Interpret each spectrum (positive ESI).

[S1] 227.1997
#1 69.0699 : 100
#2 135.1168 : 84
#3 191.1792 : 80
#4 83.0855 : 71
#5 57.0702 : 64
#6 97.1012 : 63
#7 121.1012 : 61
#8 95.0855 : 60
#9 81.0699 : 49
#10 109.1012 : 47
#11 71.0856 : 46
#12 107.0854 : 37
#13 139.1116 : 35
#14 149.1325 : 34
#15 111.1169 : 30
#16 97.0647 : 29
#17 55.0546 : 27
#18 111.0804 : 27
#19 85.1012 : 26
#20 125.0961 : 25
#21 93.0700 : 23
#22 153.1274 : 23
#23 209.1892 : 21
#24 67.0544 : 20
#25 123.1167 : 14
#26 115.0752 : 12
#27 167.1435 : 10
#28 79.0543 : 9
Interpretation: Composition C14H27O2+; not identified further. Retention time: 395 s.
Peak assignments: m/z 209.1892 C14H25O+ loss of H2O | m/z 191.1792 C14H23+ loss of 2 H2O | m/z 167.1435 C11H19O+ loss of C3H8O | m/z 153.1274 C10H17O+ loss of C4H10O | m/z 149.1325 C11H17+ loss of C3H10O2 | m/z 139.1116 C9H15O+ loss of C5H12O | m/z 125.0961 C8H13O+ loss of C6H14O | m/z 123.1167 C9H15+ loss of C5H12O2 | m/z 121.1012 C9H13+ loss of C5H14O2 | m/z 115.0752 C6H11O2+ loss of C8H16 | m/z 111.1169 C8H15+ loss of C6H12O2 | m/z 111.0804 C7H11O+ loss of C7H16O | m/z 109.1012 C8H13+ loss of C6H14O2 | m/z 107.0854 C8H11+ loss of C6H16O2 | m/z 97.1012 C7H13+ loss of C7H14O2 | m/z 97.0647 C6H9O+ loss of C8H18O | m/z 95.0855 C7H11+ loss of C7H16O2 | m/z 93.0700 C7H9+ loss of C7H18O2 | m/z 85.1012 C6H13+ loss of C8H14O2 | m/z 83.0855 C6H11+ loss of C8H16O2 | m/z 81.0699 C6H9+ loss of C8H18O2 | m/z 79.0543 C6H7+ loss of C8H20O2 | m/z 71.0856 C5H11+ loss of C9H16O2 | m/z 69.0699 C5H9+ loss of C9H18O2 | m/z 67.0544 C5H7+ loss of C9H20O2 | m/z 57.0702 C4H9+ loss of C10H18O2 | m/z 55.0546 C4H7+ loss of C10H20O2

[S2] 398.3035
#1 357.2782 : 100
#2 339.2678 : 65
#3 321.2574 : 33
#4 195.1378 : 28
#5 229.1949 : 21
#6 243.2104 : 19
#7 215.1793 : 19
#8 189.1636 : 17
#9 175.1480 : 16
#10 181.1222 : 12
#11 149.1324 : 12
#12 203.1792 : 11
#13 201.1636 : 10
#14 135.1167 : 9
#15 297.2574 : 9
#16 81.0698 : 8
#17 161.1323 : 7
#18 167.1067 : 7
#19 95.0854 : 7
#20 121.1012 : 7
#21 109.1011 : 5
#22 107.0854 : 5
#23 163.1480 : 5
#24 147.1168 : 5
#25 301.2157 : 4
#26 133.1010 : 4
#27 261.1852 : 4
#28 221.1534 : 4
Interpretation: Best ion formula, uncertain: C26H40NO2+. Retention time: 399 s.
Peak assignments: m/z 357.2782 C24H37O2+ loss of C2H3N | m/z 339.2678 C24H35O+ loss of C2H5NO | m/z 321.2574 C24H33+ loss of C2H7NO2 | m/z 301.2157 C20H29O2+ loss of C6H11N | m/z 297.2574 C22H33+ loss of C4H7NO2 | m/z 261.1852 C17H25O2+ loss of C9H15N | m/z 243.2104 C18H27+ loss of C8H13NO2 | m/z 229.1949 C17H25+ loss of C9H15NO2 | m/z 221.1534 C14H21O2+ loss of C12H19N | m/z 215.1793 C16H23+ loss of C10H17NO2 | m/z 203.1792 C15H23+ loss of C11H17NO2 | m/z 201.1636 C15H21+ loss of C11H19NO2 | m/z 195.1378 C12H19O2+ | m/z 189.1636 C14H21+ | m/z 181.1222 C11H17O2+ | m/z 175.1480 C13H19+ | m/z 167.1067 C10H15O2+ | m/z 163.1480 C12H19+ | m/z 161.1323 C12H17+ | m/z 149.1324 C11H17+ | m/z 147.1168 C11H15+ | m/z 135.1167 C10H15+ | m/z 133.1010 C10H13+ | m/z 121.1012 C9H13+ | m/z 109.1011 C8H13+ | m/z 107.0854 C8H11+ | m/z 95.0854 C7H11+ | m/z 81.0698 C6H9+

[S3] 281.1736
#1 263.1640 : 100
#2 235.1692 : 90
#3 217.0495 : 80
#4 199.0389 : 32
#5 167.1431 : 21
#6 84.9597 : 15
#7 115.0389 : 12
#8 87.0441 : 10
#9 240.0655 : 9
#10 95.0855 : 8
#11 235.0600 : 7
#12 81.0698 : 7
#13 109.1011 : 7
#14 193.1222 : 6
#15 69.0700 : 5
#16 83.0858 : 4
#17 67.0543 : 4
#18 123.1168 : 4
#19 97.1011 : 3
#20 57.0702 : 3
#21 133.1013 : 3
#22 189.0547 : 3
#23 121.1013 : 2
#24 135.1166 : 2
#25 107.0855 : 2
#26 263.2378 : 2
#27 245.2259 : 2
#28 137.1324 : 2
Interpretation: Composition C16H25O4+; not identified further. Retention time: 405 s.
Peak assignments: m/z 263.1640 C16H23O3+ loss of H2O | m/z 235.1692 C15H23O2+ loss of CH2O2 | m/z 193.1222 C12H17O2+ loss of C4H8O2 | m/z 167.1431 C11H19O+ loss of C5H6O3 | m/z 115.0389 C5H7O3+ loss of C11H18O | m/z 109.1011 C8H13+ loss of C8H12O4 | m/z 95.0855 C7H11+ loss of C9H14O4 | m/z 87.0441 C4H7O2+ loss of C12H18O2 | m/z 83.0858 C6H11+ loss of C10H14O4 | m/z 81.0698 C6H9+ | m/z 69.0700 C5H9+

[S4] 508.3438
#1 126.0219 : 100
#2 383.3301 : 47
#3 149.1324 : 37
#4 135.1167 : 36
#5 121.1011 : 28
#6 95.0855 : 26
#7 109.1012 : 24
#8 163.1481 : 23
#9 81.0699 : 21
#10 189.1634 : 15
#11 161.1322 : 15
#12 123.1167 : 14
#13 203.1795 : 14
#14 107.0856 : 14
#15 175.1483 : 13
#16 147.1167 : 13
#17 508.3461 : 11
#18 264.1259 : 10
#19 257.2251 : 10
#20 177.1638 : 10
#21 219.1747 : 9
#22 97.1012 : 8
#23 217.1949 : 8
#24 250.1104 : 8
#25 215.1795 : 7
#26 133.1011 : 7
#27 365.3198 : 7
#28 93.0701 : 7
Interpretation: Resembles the [M+H-H2O]+ spectrum of (((7b)-7-hydroxy-24-oxocholan-24-yl)amino)ethanesulfonic acid (CC(CCC(=O)NCCS(=O)(=O)O)C1CCC2C3C(O)CC4CCCCC4(C)C3CCC12C, m/z 466.2986); the precursor differs by +C3H6. That gives C29H50NO4S+. Treat the relationship as a lead only. Retention time: 406 s.
Peak assignments: m/z 508.3461 C29H50NO4S+ precursor | m/z 383.3301 C27H43O+ loss of C2H7NO3S | m/z 365.3198 C27H41+ loss of C2H9NO4S | m/z 250.1104 C10H20NO4S+ | m/z 219.1747 C15H23O+ | m/z 217.1949 C16H25+ | m/z 215.1795 C16H23+ | m/z 203.1795 C15H23+ | m/z 189.1634 C14H21+ | m/z 177.1638 C13H21+ | m/z 175.1483 C13H19+ | m/z 163.1481 C12H19+ | m/z 161.1322 C12H17+ | m/z 149.1324 C11H17+ | m/z 147.1167 C11H15+ | m/z 135.1167 C10H15+ | m/z 133.1011 C10H13+ | m/z 126.0219 C2H8NO3S+ | m/z 123.1167 C9H15+ | m/z 121.1011 C9H13+ | m/z 109.1012 C8H13+ | m/z 107.0856 C8H11+ | m/z 97.1012 C7H13+ | m/z 95.0855 C7H11+ | m/z 93.0701 C7H9+ | m/z 81.0699 C6H9+

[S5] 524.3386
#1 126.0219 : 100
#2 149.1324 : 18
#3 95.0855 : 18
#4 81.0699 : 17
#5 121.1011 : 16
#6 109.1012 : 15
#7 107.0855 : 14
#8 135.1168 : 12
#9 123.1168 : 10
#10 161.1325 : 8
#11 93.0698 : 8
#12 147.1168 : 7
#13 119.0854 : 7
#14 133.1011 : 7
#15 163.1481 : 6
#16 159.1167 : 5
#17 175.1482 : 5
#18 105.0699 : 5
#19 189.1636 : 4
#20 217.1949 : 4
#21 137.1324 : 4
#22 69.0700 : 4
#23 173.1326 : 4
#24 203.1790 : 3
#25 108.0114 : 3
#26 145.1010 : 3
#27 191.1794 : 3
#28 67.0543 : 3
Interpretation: Composition C29H50NO5S+; not identified further. Likely class: Steroids and steroid derivatives. Retention time: 409 s.
Peak assignments: m/z 175.1482 C13H19+ | m/z 163.1481 C12H19+ | m/z 161.1325 C12H17+ | m/z 159.1167 C12H15+ | m/z 149.1324 C11H17+ | m/z 147.1168 C11H15+ | m/z 135.1168 C10H15+ | m/z 133.1011 C10H13+ | m/z 126.0219 C2H8NO3S+ | m/z 123.1168 C9H15+ | m/z 121.1011 C9H13+ | m/z 119.0854 C9H11+ | m/z 109.1012 C8H13+ | m/z 107.0855 C8H11+ | m/z 105.0699 C8H9+ | m/z 95.0855 C7H11+ | m/z 93.0698 C7H9+ | m/z 81.0699 C6H9+

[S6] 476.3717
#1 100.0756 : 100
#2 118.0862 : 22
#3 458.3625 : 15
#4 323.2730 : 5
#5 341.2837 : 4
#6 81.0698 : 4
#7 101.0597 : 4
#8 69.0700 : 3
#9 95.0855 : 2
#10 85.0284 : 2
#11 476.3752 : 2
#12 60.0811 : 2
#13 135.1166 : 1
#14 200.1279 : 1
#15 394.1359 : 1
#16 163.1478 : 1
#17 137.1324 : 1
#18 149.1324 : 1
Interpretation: Composition C29H50NO4+; not identified further. Retention time: 412 s.
Peak assignments: m/z 476.3752 C29H50NO4+ precursor | m/z 458.3625 C29H48NO3+ loss of H2O | m/z 341.2837 C24H37O+ loss of C5H13NO3 | m/z 118.0862 C5H12NO2+ | m/z 100.0756 C5H10NO+

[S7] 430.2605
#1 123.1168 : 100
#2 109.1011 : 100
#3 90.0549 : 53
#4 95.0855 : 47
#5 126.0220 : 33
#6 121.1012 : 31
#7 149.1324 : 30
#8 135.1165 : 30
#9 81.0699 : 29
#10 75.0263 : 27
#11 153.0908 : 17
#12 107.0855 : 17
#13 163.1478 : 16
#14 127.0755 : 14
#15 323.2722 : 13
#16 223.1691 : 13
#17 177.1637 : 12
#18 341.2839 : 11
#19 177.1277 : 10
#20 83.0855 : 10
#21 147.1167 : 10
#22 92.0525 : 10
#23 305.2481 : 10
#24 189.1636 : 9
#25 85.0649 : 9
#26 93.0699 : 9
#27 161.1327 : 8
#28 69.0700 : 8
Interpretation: Best ion formula, uncertain: C22H40NO5S+. Retention time: 413 s.
Peak assignments: m/z 305.2481 C20H33O2+ loss of C2H7NO3S | m/z 223.1691 C14H23O2+ | m/z 189.1636 C14H21+ | m/z 177.1637 C13H21+ | m/z 177.1277 C12H17O+ | m/z 163.1478 C12H19+ | m/z 161.1327 C12H17+ | m/z 153.0908 C9H13O2+ | m/z 149.1324 C11H17+ | m/z 147.1167 C11H15+ | m/z 135.1165 C10H15+ | m/z 127.0755 C7H11O2+ | m/z 126.0220 C2H8NO3S+ | m/z 123.1168 C9H15+ | m/z 121.1012 C9H13+ | m/z 109.1011 C8H13+ | m/z 107.0855 C8H11+ | m/z 95.0855 C7H11+ | m/z 93.0699 C7H9+ | m/z 92.0525 C3H10NS+ | m/z 90.0549 C3H8NO2+ | m/z 85.0649 C5H9O+ | m/z 83.0855 C6H11+ | m/z 81.0699 C6H9+ | m/z 75.0263 C3H7S+ | m/z 69.0700 C5H9+

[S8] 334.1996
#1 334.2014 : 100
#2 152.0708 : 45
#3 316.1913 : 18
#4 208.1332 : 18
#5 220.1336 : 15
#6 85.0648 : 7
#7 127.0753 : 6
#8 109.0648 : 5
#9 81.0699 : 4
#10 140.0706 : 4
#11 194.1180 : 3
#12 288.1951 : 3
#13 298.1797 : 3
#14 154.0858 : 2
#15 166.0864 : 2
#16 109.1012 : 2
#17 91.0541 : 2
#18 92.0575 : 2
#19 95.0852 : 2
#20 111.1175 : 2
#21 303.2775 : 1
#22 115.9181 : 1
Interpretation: Ion C19H28NO4+, likely [M+H]+ of C19H27NO4; structure open. Retention time: 413 s.
Peak assignments: m/z 334.2014 C19H28NO4+ precursor | m/z 316.1913 C19H26NO3+ loss of H2O | m/z 298.1797 C19H24NO2+ loss of 2 H2O | m/z 288.1951 C18H26NO2+ loss of CH2O2 | m/z 220.1336 C13H18NO2+ loss of C6H10O2 | m/z 208.1332 C12H18NO2+ loss of C7H10O2 | m/z 194.1180 C11H16NO2+ loss of C8H12O2 | m/z 166.0864 C9H12NO2+ loss of C10H16O2 | m/z 154.0858 C8H12NO2+ loss of C11H16O2 | m/z 152.0708 C8H10NO2+ loss of C11H18O2 | m/z 140.0706 C7H10NO2+ loss of C12H18O2 | m/z 127.0753 C7H11O2+ | m/z 109.1012 C8H13+ | m/z 109.0648 C7H9O+ | m/z 85.0648 C5H9O+ | m/z 81.0699 C6H9+

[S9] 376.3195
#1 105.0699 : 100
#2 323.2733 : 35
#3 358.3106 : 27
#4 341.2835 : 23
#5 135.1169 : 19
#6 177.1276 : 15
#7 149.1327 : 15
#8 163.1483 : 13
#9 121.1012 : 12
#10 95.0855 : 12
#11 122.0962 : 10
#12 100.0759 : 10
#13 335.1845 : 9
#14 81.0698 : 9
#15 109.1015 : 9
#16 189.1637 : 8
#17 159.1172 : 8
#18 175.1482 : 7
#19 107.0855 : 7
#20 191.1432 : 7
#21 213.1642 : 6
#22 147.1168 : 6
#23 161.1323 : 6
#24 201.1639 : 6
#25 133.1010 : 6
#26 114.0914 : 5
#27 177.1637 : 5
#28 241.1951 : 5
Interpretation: Composition C24H42NO2+; not identified further. Retention time: 414 s.
Peak assignments: m/z 358.3106 C24H40NO+ loss of H2O | m/z 341.2835 C24H37O+ loss of H2O + NH3 | m/z 323.2733 C24H35+ loss of 2 H2O + NH3 | m/z 201.1639 C15H21+ loss of C9H21NO2 | m/z 191.1432 C13H19O+ loss of C11H23NO | m/z 189.1637 C14H21+ loss of C10H21NO2 | m/z 177.1637 C13H21+ loss of C11H21NO2 | m/z 177.1276 C12H17O+ loss of C12H25NO | m/z 175.1482 C13H19+ | m/z 163.1483 C12H19+ | m/z 161.1323 C12H17+ | m/z 159.1172 C12H15+ | m/z 149.1327 C11H17+ | m/z 147.1168 C11H15+ | m/z 135.1169 C10H15+ | m/z 133.1010 C10H13+ | m/z 122.0962 C8H12N+ | m/z 121.1012 C9H13+ | m/z 114.0914 C6H12NO+ | m/z 109.1015 C8H13+ | m/z 107.0855 C8H11+ | m/z 105.0699 C8H9+ | m/z 100.0759 C5H10NO+ | m/z 95.0855 C7H11+ | m/z 81.0698 C6H9+

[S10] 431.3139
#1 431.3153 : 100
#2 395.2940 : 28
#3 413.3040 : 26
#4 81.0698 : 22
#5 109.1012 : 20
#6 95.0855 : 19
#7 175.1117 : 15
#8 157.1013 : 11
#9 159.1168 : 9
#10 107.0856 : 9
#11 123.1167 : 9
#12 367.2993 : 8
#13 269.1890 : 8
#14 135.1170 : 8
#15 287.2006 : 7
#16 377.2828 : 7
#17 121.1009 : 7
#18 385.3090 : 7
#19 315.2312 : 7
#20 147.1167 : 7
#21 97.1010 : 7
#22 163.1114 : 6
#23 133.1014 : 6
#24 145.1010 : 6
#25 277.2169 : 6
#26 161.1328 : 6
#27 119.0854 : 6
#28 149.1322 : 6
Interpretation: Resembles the [M+H-H2O]+ spectrum of Deoxycholic acid (CC(CCC(=O)O)C1CCC2C3CCC4CC(O)CCC4(C)C3CC(O)C12C, m/z 375.2894); the precursor differs by +C3H4O. That gives C27H43O4+. The link is tentative. Retention time: 415 s.
Peak assignments: m/z 431.3153 C27H43O4+ precursor | m/z 413.3040 C27H41O3+ loss of H2O | m/z 395.2940 C27H39O2+ loss of 2 H2O | m/z 377.2828 C27H37O+ loss of 3 H2O | m/z 367.2993 C26H39O+ loss of CH2O2 + H2O | m/z 175.1117 C12H15O+ | m/z 163.1114 C11H15O+ | m/z 161.1328 C12H17+ | m/z 159.1168 C12H15+ | m/z 157.1013 C12H13+ | m/z 149.1322 C11H17+ | m/z 147.1167 C11H15+ | m/z 145.1010 C11H13+ | m/z 135.1170 C10H15+ | m/z 133.1014 C10H13+ | m/z 123.1167 C9H15+ | m/z 121.1009 C9H13+ | m/z 119.0854 C9H11+ | m/z 109.1012 C8H13+ | m/z 107.0856 C8H11+ | m/z 95.0855 C7H11+ | m/z 81.0698 C6H9+

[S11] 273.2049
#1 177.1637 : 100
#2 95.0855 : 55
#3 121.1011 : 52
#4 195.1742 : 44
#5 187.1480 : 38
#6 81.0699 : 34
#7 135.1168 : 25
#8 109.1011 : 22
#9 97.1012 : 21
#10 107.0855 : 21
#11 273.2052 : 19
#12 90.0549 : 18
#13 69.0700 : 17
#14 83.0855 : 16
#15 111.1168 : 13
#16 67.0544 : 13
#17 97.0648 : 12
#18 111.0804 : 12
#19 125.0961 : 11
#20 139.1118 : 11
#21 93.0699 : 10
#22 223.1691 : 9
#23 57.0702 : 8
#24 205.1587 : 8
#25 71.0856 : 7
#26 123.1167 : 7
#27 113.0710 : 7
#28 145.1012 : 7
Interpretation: Ion C15H29O4+, likely [M+H]+ of C15H28O4; structure open. Retention time: 416 s.
Ranked candidates for C15H28O4 [M+H]+: 14-methoxy-14-oxotetradecanoic acid, COC(=O)CCCCCCCCCCCCC(=O)O, p=0.43 | Pentadecanedioic acid, O=C(O)CCCCCCCCCCCCCC(=O)O, p=0.06 | not listed, p=0.51
Peak assignments: m/z 273.2052 C15H29O4+ precursor | m/z 223.1691 C14H23O2+ loss of CH6O2 | m/z 205.1587 C14H21O+ loss of CH8O3 | m/z 195.1742 C13H23O+ loss of C2H6O3 | m/z 187.1480 C14H19+ loss of CH10O4 | m/z 177.1637 C13H21+ loss of C2H8O4 | m/z 145.1012 C11H13+ loss of C4H16O4 | m/z 139.1118 C9H15O+ loss of C6H14O3 | m/z 135.1168 C10H15+ loss of C5H14O4 | m/z 125.0961 C8H13O+ loss of C7H16O3 | m/z 123.1167 C9H15+ loss of C6H14O4 | m/z 121.1011 C9H13+ loss of C6H16O4 | m/z 111.1168 C8H15+ loss of C7H14O4 | m/z 111.0804 C7H11O+ loss of C8H18O3 | m/z 109.1011 C8H13+ loss of C7H16O4 | m/z 107.0855 C8H11+ loss of C7H18O4 | m/z 97.1012 C7H13+ loss of C8H16O4 | m/z 97.0648 C6H9O+ loss of C9H20O3 | m/z 95.0855 C7H11+ loss of C8H18O4 | m/z 93.0699 C7H9+ loss of C8H20O4 | m/z 83.0855 C6H11+ loss of C9H18O4 | m/z 81.0699 C6H9+ loss of C9H20O4 | m/z 71.0856 C5H11+ | m/z 69.0700 C5H9+ | m/z 67.0544 C5H7+ | m/z 57.0702 C4H9+

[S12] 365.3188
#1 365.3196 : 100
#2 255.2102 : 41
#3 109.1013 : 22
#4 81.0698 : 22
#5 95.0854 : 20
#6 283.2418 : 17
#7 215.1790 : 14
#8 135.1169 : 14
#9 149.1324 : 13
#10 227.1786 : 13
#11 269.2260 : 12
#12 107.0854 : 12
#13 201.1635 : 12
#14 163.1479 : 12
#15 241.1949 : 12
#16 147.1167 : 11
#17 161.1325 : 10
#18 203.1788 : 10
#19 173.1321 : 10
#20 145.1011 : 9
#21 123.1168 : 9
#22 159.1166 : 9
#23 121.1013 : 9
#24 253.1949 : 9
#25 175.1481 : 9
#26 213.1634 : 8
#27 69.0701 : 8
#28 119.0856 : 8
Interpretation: Composition C27H41+; not identified further. Likely class: Steroids and steroid derivatives. Retention time: 418 s.
Peak assignments: m/z 365.3196 C27H41+ precursor | m/z 283.2418 C21H31+ loss of C6H10 | m/z 269.2260 C20H29+ loss of C7H12 | m/z 255.2102 C19H27+ loss of C8H14 | m/z 253.1949 C19H25+ loss of C8H16 | m/z 241.1949 C18H25+ loss of C9H16 | m/z 227.1786 C17H23+ loss of C10H18 | m/z 215.1790 C16H23+ loss of C11H18 | m/z 213.1634 C16H21+ loss of C11H20 | m/z 203.1788 C15H23+ loss of C12H18 | m/z 201.1635 C15H21+ loss of C12H20 | m/z 175.1481 C13H19+ loss of C14H22 | m/z 173.1321 C13H17+ loss of C14H24 | m/z 163.1479 C12H19+ | m/z 161.1325 C12H17+ | m/z 159.1166 C12H15+ | m/z 149.1324 C11H17+ | m/z 147.1167 C11H15+ | m/z 145.1011 C11H13+ | m/z 135.1169 C10H15+ | m/z 123.1168 C9H15+ | m/z 121.1013 C9H13+ | m/z 119.0856 C9H11+ | m/z 109.1013 C8H13+ | m/z 107.0854 C8H11+ | m/z 95.0854 C7H11+ | m/z 81.0698 C6H9+ | m/z 69.0701 C5H9+

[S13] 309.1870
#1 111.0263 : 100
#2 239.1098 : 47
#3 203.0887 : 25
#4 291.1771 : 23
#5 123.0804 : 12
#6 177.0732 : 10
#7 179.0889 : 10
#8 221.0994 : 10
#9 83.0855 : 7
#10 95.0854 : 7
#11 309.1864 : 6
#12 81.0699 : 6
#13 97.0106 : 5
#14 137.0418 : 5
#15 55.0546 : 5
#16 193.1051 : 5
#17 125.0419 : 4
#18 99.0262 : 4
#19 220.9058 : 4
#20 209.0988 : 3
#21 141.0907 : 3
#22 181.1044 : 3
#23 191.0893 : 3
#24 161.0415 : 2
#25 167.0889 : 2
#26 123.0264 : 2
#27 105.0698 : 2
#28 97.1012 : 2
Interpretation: Formula only (level 4): ion C18H29O2S+; adduct uncertain. Retention time: 421 s.
Peak assignments: m/z 309.1864 C18H29O2S+ precursor | m/z 291.1771 C18H27OS+ loss of H2O | m/z 239.1098 C13H19O2S+ loss of C5H10 | m/z 221.0994 C13H17OS+ loss of C5H12O | m/z 193.1051 C12H17S+ loss of C6H12O2 | m/z 179.0889 C11H15S+ loss of C7H14O2 | m/z 177.0732 C11H13S+ loss of C7H16O2 | m/z 137.0418 C8H9S+ loss of C10H20O2 | m/z 125.0419 C7H9S+ loss of C11H20O2 | m/z 123.0804 C8H11O+ loss of C10H18OS | m/z 111.0263 C6H7S+ loss of C12H22O2 | m/z 97.0106 C5H5S+ | m/z 95.0854 C7H11+ | m/z 83.0855 C6H11+ | m/z 81.0699 C6H9+ | m/z 55.0546 C4H7+

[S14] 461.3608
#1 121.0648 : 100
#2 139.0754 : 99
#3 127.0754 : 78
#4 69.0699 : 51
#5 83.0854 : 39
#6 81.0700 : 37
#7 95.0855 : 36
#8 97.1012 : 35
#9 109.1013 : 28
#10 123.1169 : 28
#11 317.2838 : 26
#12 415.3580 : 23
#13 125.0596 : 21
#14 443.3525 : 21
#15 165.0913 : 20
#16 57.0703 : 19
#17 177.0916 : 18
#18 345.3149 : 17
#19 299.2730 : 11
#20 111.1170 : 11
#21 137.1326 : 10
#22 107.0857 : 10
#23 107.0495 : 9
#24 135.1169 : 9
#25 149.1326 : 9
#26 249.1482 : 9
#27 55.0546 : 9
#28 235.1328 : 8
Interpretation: Composition C29H49O4+; not identified further. Retention time: 423 s.
Peak assignments: m/z 443.3525 C29H47O3+ loss of H2O | m/z 415.3580 C28H47O2+ loss of CH2O2 | m/z 345.3149 C24H41O+ loss of C5H8O3 | m/z 317.2838 C22H37O+ loss of C7H12O3 | m/z 299.2730 C22H35+ loss of C7H14O4 | m/z 249.1482 C15H21O3+ | m/z 235.1328 C14H19O3+ | m/z 177.0916 C11H13O2+ | m/z 165.0913 C10H13O2+ | m/z 149.1326 C11H17+ | m/z 139.0754 C8H11O2+ | m/z 137.1326 C10H17+ | m/z 135.1169 C10H15+ | m/z 127.0754 C7H11O2+ | m/z 125.0596 C7H9O2+ | m/z 123.1169 C9H15+ | m/z 121.0648 C8H9O+ | m/z 111.1170 C8H15+ | m/z 109.1013 C8H13+ | m/z 107.0857 C8H11+ | m/z 107.0495 C7H7O+ | m/z 97.1012 C7H13+ | m/z 95.0855 C7H11+ | m/z 83.0854 C6H11+ | m/z 81.0700 C6H9+ | m/z 69.0699 C5H9+ | m/z 57.0703 C4H9+ | m/z 55.0546 C4H7+

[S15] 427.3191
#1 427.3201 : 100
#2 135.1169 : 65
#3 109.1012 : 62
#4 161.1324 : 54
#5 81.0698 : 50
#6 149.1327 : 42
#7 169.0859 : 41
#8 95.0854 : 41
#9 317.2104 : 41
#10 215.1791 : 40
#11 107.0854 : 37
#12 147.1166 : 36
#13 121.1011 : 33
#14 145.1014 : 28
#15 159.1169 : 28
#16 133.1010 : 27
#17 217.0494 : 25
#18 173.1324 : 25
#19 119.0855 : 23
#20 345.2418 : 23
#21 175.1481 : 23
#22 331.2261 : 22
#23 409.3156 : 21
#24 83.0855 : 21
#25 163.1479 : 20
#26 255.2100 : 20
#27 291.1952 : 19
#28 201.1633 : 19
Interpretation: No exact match. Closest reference: ChenoDeoxyCholic acid, CC(CCC(=O)O)C1CCC2C3C(O)CC4CC(O)CCC4(C)C3CCC12C ([M+H-2H2O]+ 357.2788), shifted by +70.0419 (+C4H6O). That gives C28H43O3+. The scaffold is a hypothesis. Retention time: 424 s.
Peak assignments: m/z 427.3201 C28H43O3+ precursor | m/z 345.2418 C22H33O3+ loss of C6H10 | m/z 331.2261 C21H31O3+ loss of C7H12 | m/z 317.2104 C20H29O3+ loss of C8H14 | m/z 291.1952 C18H27O3+ loss of C10H16 | m/z 215.1791 C16H23+ | m/z 201.1633 C15H21+ | m/z 175.1481 C13H19+ | m/z 173.1324 C13H17+ | m/z 169.0859 C9H13O3+ | m/z 163.1479 C12H19+ | m/z 161.1324 C12H17+ | m/z 159.1169 C12H15+ | m/z 149.1327 C11H17+ | m/z 147.1166 C11H15+ | m/z 145.1014 C11H13+ | m/z 135.1169 C10H15+ | m/z 133.1010 C10H13+ | m/z 121.1011 C9H13+ | m/z 119.0855 C9H11+ | m/z 109.1012 C8H13+ | m/z 107.0854 C8H11+ | m/z 95.0854 C7H11+ | m/z 83.0855 C6H11+ | m/z 81.0698 C6H9+

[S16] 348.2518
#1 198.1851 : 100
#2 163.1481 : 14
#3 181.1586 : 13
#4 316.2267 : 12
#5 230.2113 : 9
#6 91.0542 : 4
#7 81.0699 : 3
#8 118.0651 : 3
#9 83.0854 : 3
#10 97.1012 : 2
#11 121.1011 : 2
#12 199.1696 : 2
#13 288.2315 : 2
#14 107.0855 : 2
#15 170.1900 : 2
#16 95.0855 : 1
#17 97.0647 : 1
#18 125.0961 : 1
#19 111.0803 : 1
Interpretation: Composition C21H34NO3+; not identified further. Likely class: Benzene and substituted derivatives. Retention time: 425 s.
Peak assignments: m/z 316.2267 C20H30NO2+ loss of CH4O | m/z 230.2113 C13H28NO2+ loss of C8H6O | m/z 198.1851 C12H24NO+ loss of C9H10O2 | m/z 181.1586 C12H21O+ loss of C9H13NO2 | m/z 163.1481 C12H19+ loss of C9H15NO3

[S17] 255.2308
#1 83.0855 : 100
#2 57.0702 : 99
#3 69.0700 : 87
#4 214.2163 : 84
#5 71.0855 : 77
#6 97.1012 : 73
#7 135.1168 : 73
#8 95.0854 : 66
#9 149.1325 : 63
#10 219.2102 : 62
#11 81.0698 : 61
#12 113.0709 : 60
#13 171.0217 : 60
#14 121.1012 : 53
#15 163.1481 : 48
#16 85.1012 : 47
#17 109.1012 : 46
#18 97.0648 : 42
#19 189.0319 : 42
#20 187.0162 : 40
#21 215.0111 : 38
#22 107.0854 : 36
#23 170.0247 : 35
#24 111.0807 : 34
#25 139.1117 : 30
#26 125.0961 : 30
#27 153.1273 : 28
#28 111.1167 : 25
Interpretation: Composition C16H31O2+; not identified further. Likely class: Fatty Acyls. Retention time: 426 s.
Peak assignments: m/z 219.2102 C16H27+ loss of 2 H2O | m/z 153.1273 C10H17O+ loss of C6H14O | m/z 139.1117 C9H15O+ loss of C7H16O | m/z 135.1168 C10H15+ loss of C6H16O2 | m/z 125.0961 C8H13O+ loss of C8H18O | m/z 121.1012 C9H13+ loss of C7H18O2 | m/z 111.1167 C8H15+ loss of C8H16O2 | m/z 111.0807 C7H11O+ loss of C9H20O | m/z 109.1012 C8H13+ loss of C8H18O2 | m/z 107.0854 C8H11+ loss of C8H20O2 | m/z 97.1012 C7H13+ loss of C9H18O2 | m/z 97.0648 C6H9O+ loss of C10H22O | m/z 95.0854 C7H11+ loss of C9H20O2 | m/z 85.1012 C6H13+ loss of C10H18O2 | m/z 83.0855 C6H11+ loss of C10H20O2 | m/z 81.0698 C6H9+ loss of C10H22O2 | m/z 71.0855 C5H11+ loss of C11H20O2 | m/z 69.0700 C5H9+ loss of C11H22O2 | m/z 57.0702 C4H9+ loss of C12H22O2

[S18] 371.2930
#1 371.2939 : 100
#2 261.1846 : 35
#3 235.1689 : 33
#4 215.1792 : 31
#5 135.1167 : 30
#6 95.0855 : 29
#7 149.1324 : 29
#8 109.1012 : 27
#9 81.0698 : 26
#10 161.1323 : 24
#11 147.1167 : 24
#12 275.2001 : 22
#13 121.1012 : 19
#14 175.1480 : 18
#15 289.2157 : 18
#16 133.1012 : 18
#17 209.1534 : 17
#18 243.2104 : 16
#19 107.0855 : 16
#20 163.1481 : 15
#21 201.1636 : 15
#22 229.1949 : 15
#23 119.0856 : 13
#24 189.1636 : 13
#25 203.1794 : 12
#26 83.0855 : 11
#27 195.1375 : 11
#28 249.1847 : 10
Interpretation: Composition C25H39O2+; not identified further. Likely class: Steroids and steroid derivatives. Retention time: 428 s.
Peak assignments: m/z 371.2939 C25H39O2+ precursor | m/z 289.2157 C19H29O2+ loss of C6H10 | m/z 275.2001 C18H27O2+ loss of C7H12 | m/z 261.1846 C17H25O2+ loss of C8H14 | m/z 249.1847 C16H25O2+ loss of C9H14 | m/z 243.2104 C18H27+ loss of C7H12O2 | m/z 235.1689 C15H23O2+ loss of C10H16 | m/z 229.1949 C17H25+ loss of C8H14O2 | m/z 215.1792 C16H23+ loss of C9H16O2 | m/z 209.1534 C13H21O2+ loss of C12H18 | m/z 203.1794 C15H23+ loss of C10H16O2 | m/z 201.1636 C15H21+ loss of C10H18O2 | m/z 195.1375 C12H19O2+ loss of C13H20 | m/z 189.1636 C14H21+ loss of C11H18O2 | m/z 175.1480 C13H19+ loss of C12H20O2 | m/z 163.1481 C12H19+ | m/z 161.1323 C12H17+ | m/z 149.1324 C11H17+ | m/z 147.1167 C11H15+ | m/z 135.1167 C10H15+ | m/z 133.1012 C10H13+ | m/z 121.1012 C9H13+ | m/z 119.0856 C9H11+ | m/z 109.1012 C8H13+ | m/z 107.0855 C8H11+ | m/z 95.0855 C7H11+ | m/z 83.0855 C6H11+ | m/z 81.0698 C6H9+

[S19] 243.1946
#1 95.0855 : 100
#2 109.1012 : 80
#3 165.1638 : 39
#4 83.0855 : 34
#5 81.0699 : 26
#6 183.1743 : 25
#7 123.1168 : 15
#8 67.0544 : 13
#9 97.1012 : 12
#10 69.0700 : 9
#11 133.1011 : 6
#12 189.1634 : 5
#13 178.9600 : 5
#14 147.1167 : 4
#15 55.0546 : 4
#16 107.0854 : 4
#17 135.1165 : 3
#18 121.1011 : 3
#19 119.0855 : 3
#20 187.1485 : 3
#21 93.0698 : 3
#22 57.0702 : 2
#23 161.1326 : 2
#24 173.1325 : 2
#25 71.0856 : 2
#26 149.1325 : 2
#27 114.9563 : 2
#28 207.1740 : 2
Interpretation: Composition C14H27O3+; not identified further. Retention time: 428 s.
Ranked candidates for C14H26O3 [M+H]+: [(Z)-12-hydroxydodec-9-enyl] acetate, CC(=O)OCCCCCCCCC=CCCO, p=0.15 | not listed, p=0.85
Peak assignments: m/z 189.1634 C14H21+ loss of 3 H2O | m/z 183.1743 C12H23O+ loss of C2H4O2 | m/z 165.1638 C12H21+ loss of C2H6O3 | m/z 147.1167 C11H15+ loss of C3H12O3 | m/z 133.1011 C10H13+ loss of C4H14O3 | m/z 123.1168 C9H15+ loss of C5H12O3 | m/z 109.1012 C8H13+ loss of C6H14O3 | m/z 107.0854 C8H11+ loss of C6H16O3 | m/z 97.1012 C7H13+ loss of C7H14O3 | m/z 95.0855 C7H11+ loss of C7H16O3 | m/z 83.0855 C6H11+ loss of C8H16O3 | m/z 81.0699 C6H9+ loss of C8H18O3 | m/z 69.0700 C5H9+ loss of C9H18O3 | m/z 67.0544 C5H7+ loss of C9H20O3 | m/z 55.0546 C4H7+ loss of C10H20O3

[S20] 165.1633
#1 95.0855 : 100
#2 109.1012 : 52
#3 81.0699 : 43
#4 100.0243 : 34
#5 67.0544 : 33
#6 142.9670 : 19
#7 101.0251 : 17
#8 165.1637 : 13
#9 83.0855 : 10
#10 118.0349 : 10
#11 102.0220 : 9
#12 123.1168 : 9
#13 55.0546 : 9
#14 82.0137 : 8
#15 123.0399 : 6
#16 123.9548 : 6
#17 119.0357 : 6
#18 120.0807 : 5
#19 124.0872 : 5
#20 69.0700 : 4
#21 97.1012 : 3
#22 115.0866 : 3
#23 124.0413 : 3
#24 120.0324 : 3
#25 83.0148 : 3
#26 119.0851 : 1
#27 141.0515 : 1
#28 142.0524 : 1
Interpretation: Composition C12H21+; not identified further. Retention time: 430 s.
Ranked candidates for C12H22O [M+H-H2O]+: Geosmin, CC1CCCC2(C)CCCCC12O, p=0.06 | dodeca-3,5-dien-2-ol, CCCCCCC=CC=CC(C)O, p=0.06 | CCC=CC=CC(O)CCCCC (in silico), p=0.03 | not listed, p=0.85
Peak assignments: m/z 165.1637 C12H21+ precursor | m/z 123.1168 C9H15+ loss of C3H6 | m/z 109.1012 C8H13+ loss of C4H8 | m/z 95.0855 C7H11+ loss of C5H10 | m/z 83.0855 C6H11+ loss of C6H10 | m/z 81.0699 C6H9+ loss of C6H12 | m/z 67.0544 C5H7+ loss of C7H14 | m/z 55.0546 C4H7+ loss of C8H14

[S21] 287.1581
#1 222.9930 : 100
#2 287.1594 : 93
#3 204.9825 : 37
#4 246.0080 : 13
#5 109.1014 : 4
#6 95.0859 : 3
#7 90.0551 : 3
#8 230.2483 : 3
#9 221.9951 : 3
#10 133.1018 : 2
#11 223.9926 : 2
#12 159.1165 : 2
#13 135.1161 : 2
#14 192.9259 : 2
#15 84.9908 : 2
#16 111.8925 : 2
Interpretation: Unknown. Retention time: 430 s.

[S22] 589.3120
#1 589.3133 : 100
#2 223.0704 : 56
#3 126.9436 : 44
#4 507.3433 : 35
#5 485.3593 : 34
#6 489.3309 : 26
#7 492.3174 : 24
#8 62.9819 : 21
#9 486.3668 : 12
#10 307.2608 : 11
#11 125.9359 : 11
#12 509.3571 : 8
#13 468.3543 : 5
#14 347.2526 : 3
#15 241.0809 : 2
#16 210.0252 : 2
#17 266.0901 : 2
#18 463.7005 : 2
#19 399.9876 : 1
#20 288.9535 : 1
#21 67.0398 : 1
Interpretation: No annotation. Retention time: 440 s.

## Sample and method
Organism or sample type: Panthera tigris
Mass spectrometer: Q Exactive
This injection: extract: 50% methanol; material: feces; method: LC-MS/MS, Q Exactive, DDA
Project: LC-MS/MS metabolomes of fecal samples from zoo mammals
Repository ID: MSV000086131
